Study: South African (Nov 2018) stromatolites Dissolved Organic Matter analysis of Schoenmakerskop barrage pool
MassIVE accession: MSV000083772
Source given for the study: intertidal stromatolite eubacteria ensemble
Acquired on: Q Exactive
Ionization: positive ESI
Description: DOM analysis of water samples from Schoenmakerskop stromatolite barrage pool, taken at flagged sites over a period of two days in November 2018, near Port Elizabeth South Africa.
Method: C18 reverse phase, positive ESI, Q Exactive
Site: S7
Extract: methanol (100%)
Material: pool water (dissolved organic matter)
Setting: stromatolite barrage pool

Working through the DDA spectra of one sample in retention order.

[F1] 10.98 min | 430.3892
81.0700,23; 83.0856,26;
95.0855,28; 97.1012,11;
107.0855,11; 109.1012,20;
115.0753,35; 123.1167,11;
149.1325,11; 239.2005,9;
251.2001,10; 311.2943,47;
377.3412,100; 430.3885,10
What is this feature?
C25H52NO4+; most likely C25H48O4 as [M+NH4]+. No structure assigned.
Annotated peaks: 81.0700 C6H9+ | 83.0856 C6H11+ | 95.0855 C7H11+ | 97.1012 C7H13+ | 107.0855 C8H11+ | 109.1012 C8H13+ | 115.0753 C6H11O2+ | 123.1167 C9H15+ | 149.1325 C11H17+ | 311.2943 C20H39O2+ (loss of C5H13NO2) | 377.3412 C25H45O2+ (loss of 2 H2O + NH3) | 430.3885 C25H52NO4+ precursor

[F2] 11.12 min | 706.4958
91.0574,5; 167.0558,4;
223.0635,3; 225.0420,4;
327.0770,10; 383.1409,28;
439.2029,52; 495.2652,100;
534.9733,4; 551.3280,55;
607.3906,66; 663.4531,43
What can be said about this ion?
No annotation.

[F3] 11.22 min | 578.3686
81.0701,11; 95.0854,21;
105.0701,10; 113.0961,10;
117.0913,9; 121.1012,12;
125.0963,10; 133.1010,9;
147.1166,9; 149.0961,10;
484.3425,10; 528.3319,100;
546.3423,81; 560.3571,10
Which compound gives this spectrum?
The ion is C32H52NO8+.
Annotated peaks: 81.0701 C6H9+ | 95.0854 C7H11+ | 105.0701 C8H9+ | 113.0961 C7H13O+ | 117.0913 C6H13O2+ | 125.0963 C8H13O+ | 133.1010 C10H13+ | 147.1166 C11H15+ | 149.0961 C10H13O+ | 484.3425 C30H46NO4+ (loss of C2H6O4) | 528.3319 C31H46NO6+ (loss of CH6O2) | 546.3423 C31H48NO7+ (loss of CH4O) | 560.3571 C32H50NO7+ (loss of H2O)

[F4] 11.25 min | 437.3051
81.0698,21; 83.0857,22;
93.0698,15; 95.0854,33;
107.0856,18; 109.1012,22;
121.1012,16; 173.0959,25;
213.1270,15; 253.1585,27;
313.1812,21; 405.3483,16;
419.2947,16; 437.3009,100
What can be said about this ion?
No confident match or formula.

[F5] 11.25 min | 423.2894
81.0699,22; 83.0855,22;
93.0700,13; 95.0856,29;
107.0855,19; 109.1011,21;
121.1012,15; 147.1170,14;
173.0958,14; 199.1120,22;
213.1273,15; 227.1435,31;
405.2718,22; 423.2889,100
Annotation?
The ion is C28H39O3+.
Annotated peaks: 81.0699 C6H9+ | 83.0855 C6H11+ | 93.0700 C7H9+ | 95.0856 C7H11+ | 107.0855 C8H11+ | 109.1011 C8H13+ | 147.1170 C11H15+ | 173.0958 C12H13O+ | 199.1120 C14H15O+ | 213.1273 C15H17O+ | 227.1435 C16H19O+ (loss of C12H20O2) | 423.2889 C28H39O3+ precursor

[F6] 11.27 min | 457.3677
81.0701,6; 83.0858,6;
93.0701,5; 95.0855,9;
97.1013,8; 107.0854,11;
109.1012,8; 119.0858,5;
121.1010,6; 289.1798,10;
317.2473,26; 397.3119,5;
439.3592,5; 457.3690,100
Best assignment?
The ion is C30H49O3+.
Annotated peaks: 81.0701 C6H9+ | 83.0858 C6H11+ | 93.0701 C7H9+ | 95.0855 C7H11+ | 97.1013 C7H13+ | 107.0854 C8H11+ | 109.1012 C8H13+ | 119.0858 C9H11+ | 289.1798 C18H25O3+ (loss of C12H24) | 317.2473 C21H33O2+ (loss of C9H16O) | 457.3690 C30H49O3+ precursor

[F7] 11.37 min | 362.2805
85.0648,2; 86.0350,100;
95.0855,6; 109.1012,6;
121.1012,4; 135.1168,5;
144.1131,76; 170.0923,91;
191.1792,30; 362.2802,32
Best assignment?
C21H36N3O2+; most likely C21H35N3O2 as [M+H]+. No structure assigned.
Annotated peaks: 95.0855 C7H11+ | 109.1012 C8H13+ | 135.1168 C10H15+ | 144.1131 C6H14N3O+ | 170.0923 C7H12N3O2+ (loss of C14H24) | 191.1792 C14H23+ (loss of C7H13N3O2) | 362.2802 C21H36N3O2+ precursor

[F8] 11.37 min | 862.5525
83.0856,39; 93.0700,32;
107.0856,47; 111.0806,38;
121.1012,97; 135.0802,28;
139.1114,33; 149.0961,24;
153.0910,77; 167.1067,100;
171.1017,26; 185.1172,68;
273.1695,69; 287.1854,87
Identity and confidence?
The ion is C44H80NO15+.
Annotated peaks: 83.0856 C6H11+ | 93.0700 C7H9+ | 107.0856 C8H11+ | 111.0806 C7H11O+ | 135.0802 C9H11O+ | 139.1114 C9H15O+ | 149.0961 C10H13O+ | 153.0910 C9H13O2+ | 167.1067 C10H15O2+ | 171.1017 C9H15O3+ | 185.1172 C10H17O3+ | 273.1695 C14H25O5+ | 287.1854 C15H27O5+

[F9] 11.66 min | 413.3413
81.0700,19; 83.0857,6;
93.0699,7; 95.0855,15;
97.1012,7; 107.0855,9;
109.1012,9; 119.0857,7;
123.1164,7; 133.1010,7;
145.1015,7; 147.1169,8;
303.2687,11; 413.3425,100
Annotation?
The ion is C28H45O2+.
Annotated peaks: 81.0700 C6H9+ | 83.0857 C6H11+ | 93.0699 C7H9+ | 95.0855 C7H11+ | 97.1012 C7H13+ | 107.0855 C8H11+ | 109.1012 C8H13+ | 119.0857 C9H11+ | 123.1164 C9H15+ | 133.1010 C10H13+ | 145.1015 C11H13+ | 147.1169 C11H15+ | 303.2687 C21H35O+ (loss of C7H10O) | 413.3425 C28H45O2+ precursor
Structure candidates for C28H44O2 [M+H]+, most likely first: 1alpha-hydroxyvitamin D2, C=C1C(=CC=C2CCCC3(C)C2CCC3C(C)C=CC(C)C(C)C)CC(O)CC1O (8%) | campest-4-en-3,6-dione, CC(C)C(C)CCC(C)C1CCC2C3CC(=O)C4=CC(=O)CCC4(C)C3CCC12C (4%) | none of these (88%)

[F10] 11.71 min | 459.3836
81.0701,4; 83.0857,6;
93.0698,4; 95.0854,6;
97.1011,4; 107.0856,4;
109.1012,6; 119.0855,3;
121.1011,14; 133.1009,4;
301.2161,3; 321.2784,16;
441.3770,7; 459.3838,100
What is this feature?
The ion is C30H51O3+.
Annotated peaks: 81.0701 C6H9+ | 83.0857 C6H11+ | 93.0698 C7H9+ | 95.0854 C7H11+ | 97.1011 C7H13+ | 107.0856 C8H11+ | 109.1012 C8H13+ | 119.0855 C9H11+ | 133.1009 C10H13+ | 301.2161 C20H29O2+ (loss of C10H22O) | 321.2784 C21H37O2+ (loss of C9H14O) | 459.3838 C30H51O3+ precursor

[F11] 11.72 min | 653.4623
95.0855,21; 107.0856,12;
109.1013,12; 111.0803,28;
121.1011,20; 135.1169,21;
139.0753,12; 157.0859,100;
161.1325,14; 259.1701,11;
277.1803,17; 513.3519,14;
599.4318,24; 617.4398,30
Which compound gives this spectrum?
C37H65O9+; most likely C37H64O9 as [M+H]+. No structure assigned.
Annotated peaks: 95.0855 C7H11+ | 107.0856 C8H11+ | 109.1013 C8H13+ | 111.0803 C7H11O+ | 135.1169 C10H15+ | 139.0753 C8H11O2+ | 157.0859 C8H13O3+ | 161.1325 C12H17+ | 259.1701 C17H23O2+ | 277.1803 C17H25O3+ | 599.4318 C37H59O6+ (loss of 3 H2O) | 617.4398 C37H61O7+ (loss of 2 H2O)
Structure candidates for C37H64O9 [M+H]+, most likely first: CCC1(O)OC(C2CC(C)C(C3(CC)CCC(C4(C)CCC5(CC(O)C(C)C(C(C)C(CO)C(C)C=O)O5)O4)O3)O2)C(C)CC1C (13%) | CCC1(O)OC(C2COC(C3(CC)CCC(C4(C)CCC5(CC(O)C(C)C(C(C)C(CO)C(C)C=O)O5)O4)O3)C2C)C(C)CC1C (5%) | none of these (82%)

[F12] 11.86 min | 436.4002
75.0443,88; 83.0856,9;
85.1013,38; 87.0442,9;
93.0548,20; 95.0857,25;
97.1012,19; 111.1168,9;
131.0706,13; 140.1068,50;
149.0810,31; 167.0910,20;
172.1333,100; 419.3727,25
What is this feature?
The ion is C24H54NO5+.
Annotated peaks: 75.0443 C3H7O2+ | 83.0856 C6H11+ | 85.1013 C6H13+ | 87.0442 C4H7O2+ | 93.0548 C3H9O3+ | 95.0857 C7H11+ | 97.1012 C7H13+ | 111.1168 C8H15+ | 131.0706 C6H11O3+ | 149.0810 C6H13O4+ | 167.0910 C6H15O5+ | 172.1333 C9H18NO2+ | 419.3727 C24H51O5+ (loss of NH3)

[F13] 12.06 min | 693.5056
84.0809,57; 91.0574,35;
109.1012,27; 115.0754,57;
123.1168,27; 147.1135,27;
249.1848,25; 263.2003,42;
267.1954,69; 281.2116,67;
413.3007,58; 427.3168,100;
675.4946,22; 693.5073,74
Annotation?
Ion formula probably C39H69N2O8+.
Annotated peaks: 84.0809 C5H10N+ | 109.1012 C8H13+ | 115.0754 C6H11O2+ | 123.1168 C9H15+ | 147.1135 C6H15N2O2+ | 249.1848 C16H25O2+ | 263.2003 C17H27O2+ | 267.1954 C16H27O3+ | 281.2116 C17H29O3+ | 413.3007 C22H41N2O5+ | 427.3168 C23H43N2O5+ | 675.4946 C39H67N2O7+ (loss of H2O) | 693.5073 C39H69N2O8+ precursor

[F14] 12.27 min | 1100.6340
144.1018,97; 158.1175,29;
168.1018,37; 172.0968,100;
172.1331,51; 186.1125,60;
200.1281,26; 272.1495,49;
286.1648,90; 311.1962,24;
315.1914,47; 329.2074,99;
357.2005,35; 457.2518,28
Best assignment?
C52H90N7O18+; most likely C52H86N6O18 as [M+NH4]+. No structure assigned. Class: Peptidomimetics.
Annotated peaks: 144.1018 C7H14NO2+ | 158.1175 C8H16NO2+ | 168.1018 C9H14NO2+ | 172.0968 C8H14NO3+ | 172.1331 C9H18NO2+ | 186.1125 C9H16NO3+ | 200.1281 C10H18NO3+ | 272.1495 C13H22NO5+ | 286.1648 C14H24NO5+ | 311.1962 C16H27N2O4+ | 315.1914 C15H27N2O5+ | 357.2005 C15H27N5O5+• | 457.2518 C34H33O+

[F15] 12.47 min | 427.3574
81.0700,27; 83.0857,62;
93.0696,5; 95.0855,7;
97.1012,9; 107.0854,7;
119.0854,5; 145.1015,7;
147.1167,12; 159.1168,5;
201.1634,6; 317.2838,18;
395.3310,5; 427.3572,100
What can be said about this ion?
The ion is C29H47O2+.
Annotated peaks: 81.0700 C6H9+ | 83.0857 C6H11+ | 93.0696 C7H9+ | 95.0855 C7H11+ | 97.1012 C7H13+ | 107.0854 C8H11+ | 119.0854 C9H11+ | 145.1015 C11H13+ | 147.1167 C11H15+ | 159.1168 C12H15+ | 201.1634 C15H21+ | 317.2838 C22H37O+ (loss of C7H10O) | 395.3310 C28H43O+ (loss of CH4O) | 427.3572 C29H47O2+ precursor

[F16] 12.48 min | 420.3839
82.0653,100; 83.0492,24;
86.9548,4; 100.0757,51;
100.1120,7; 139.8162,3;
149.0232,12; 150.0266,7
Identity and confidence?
The ion is C27H50NO2+.
Annotated peaks: 82.0653 C5H8N+ | 83.0492 C5H7O+ | 100.0757 C5H10NO+ | 100.1120 C6H14N+

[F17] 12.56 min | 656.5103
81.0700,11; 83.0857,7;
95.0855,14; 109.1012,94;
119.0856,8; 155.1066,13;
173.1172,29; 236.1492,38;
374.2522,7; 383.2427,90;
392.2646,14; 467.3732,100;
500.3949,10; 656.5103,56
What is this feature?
The ion is C37H70NO8+. Class: Glycerolipids.
Annotated peaks: 81.0700 C6H9+ | 83.0857 C6H11+ | 95.0855 C7H11+ | 109.1012 C8H13+ | 119.0856 C9H11+ | 155.1066 C9H15O2+ | 173.1172 C9H17O3+ | 236.1492 C10H22NO5+ | 383.2427 C21H35O6+ | 392.2646 C19H38NO7+ | 467.3732 C28H51O5+ (loss of C9H19NO3) | 500.3949 C28H54NO6+ (loss of C9H16O2) | 656.5103 C37H70NO8+ precursor

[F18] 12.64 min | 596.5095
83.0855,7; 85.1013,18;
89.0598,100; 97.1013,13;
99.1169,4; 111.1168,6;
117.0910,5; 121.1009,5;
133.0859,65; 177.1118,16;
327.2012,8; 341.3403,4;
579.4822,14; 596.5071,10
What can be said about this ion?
C32H70NO8+; most likely C32H66O8 as [M+NH4]+. No structure assigned.
Annotated peaks: 83.0855 C6H11+ | 85.1013 C6H13+ | 97.1013 C7H13+ | 99.1169 C7H15+ | 111.1168 C8H15+ | 117.0910 C6H13O2+ | 327.2012 C14H31O8+ | 579.4822 C32H67O8+ (loss of NH3) | 596.5071 C32H70NO8+ precursor
Structure candidates for C32H66O8 [M+NH4]+, most likely first: CCCCCCCCCCCCCCCCCCOCCOCCOCCOCCOCCOCCOCCO (51%) | none of these (49%)

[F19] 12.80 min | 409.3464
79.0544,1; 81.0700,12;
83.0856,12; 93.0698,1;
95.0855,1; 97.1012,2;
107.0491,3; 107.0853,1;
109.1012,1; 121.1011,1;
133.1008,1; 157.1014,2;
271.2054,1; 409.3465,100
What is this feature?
The ion is C29H45O+. Class: Steroids and steroid derivatives.
Annotated peaks: 79.0544 C6H7+ | 81.0700 C6H9+ | 83.0856 C6H11+ | 93.0698 C7H9+ | 95.0855 C7H11+ | 97.1012 C7H13+ | 107.0491 C7H7O+ | 107.0853 C8H11+ | 109.1012 C8H13+ | 133.1008 C10H13+ | 157.1014 C12H13+ | 271.2054 C19H27O+ (loss of C10H18) | 409.3465 C29H45O+ precursor

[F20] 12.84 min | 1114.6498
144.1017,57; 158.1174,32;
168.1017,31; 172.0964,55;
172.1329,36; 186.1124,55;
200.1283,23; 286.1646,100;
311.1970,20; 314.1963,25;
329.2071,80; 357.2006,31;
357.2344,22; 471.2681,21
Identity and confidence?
C53H92N7O18+; most likely C53H88N6O18 as [M+NH4]+. No structure assigned.
Annotated peaks: 144.1017 C7H14NO2+ | 158.1174 C8H16NO2+ | 168.1017 C9H14NO2+ | 172.0964 C8H14NO3+ | 172.1329 C9H18NO2+ | 186.1124 C9H16NO3+ | 200.1283 C10H18NO3+ | 286.1646 C14H24NO5+ | 314.1963 C16H28NO5+ | 329.2071 C16H29N2O5+ | 357.2006 C15H27N5O5+• | 357.2344 C13H33N4O7+ | 471.2681 C35H35O+

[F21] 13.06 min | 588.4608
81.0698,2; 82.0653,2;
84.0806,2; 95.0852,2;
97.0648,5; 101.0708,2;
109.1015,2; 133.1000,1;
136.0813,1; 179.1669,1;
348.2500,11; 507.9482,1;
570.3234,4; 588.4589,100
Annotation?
C34H63NNaO5+; most likely C34H63NO5 as [M+Na]+. No structure assigned. This ion alone may not settle the call.
Annotated peaks: 81.0698 C6H9+ | 82.0653 C5H8N+ | 84.0806 C5H10N+ | 95.0852 C7H11+ | 97.0648 C6H9O+ | 109.1015 C8H13+ | 348.2500 C19H35NNaO3+ | 588.4589 C34H63NNaO5+ precursor

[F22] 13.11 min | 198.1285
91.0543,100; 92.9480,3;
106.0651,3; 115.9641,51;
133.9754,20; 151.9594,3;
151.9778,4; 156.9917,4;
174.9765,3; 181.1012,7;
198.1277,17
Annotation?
The ion is C14H16N+.
Annotated peaks: 91.0543 C7H7+ (loss of C7H9N) | 181.1012 C14H13+ (loss of NH3) | 198.1277 C14H16N+ precursor
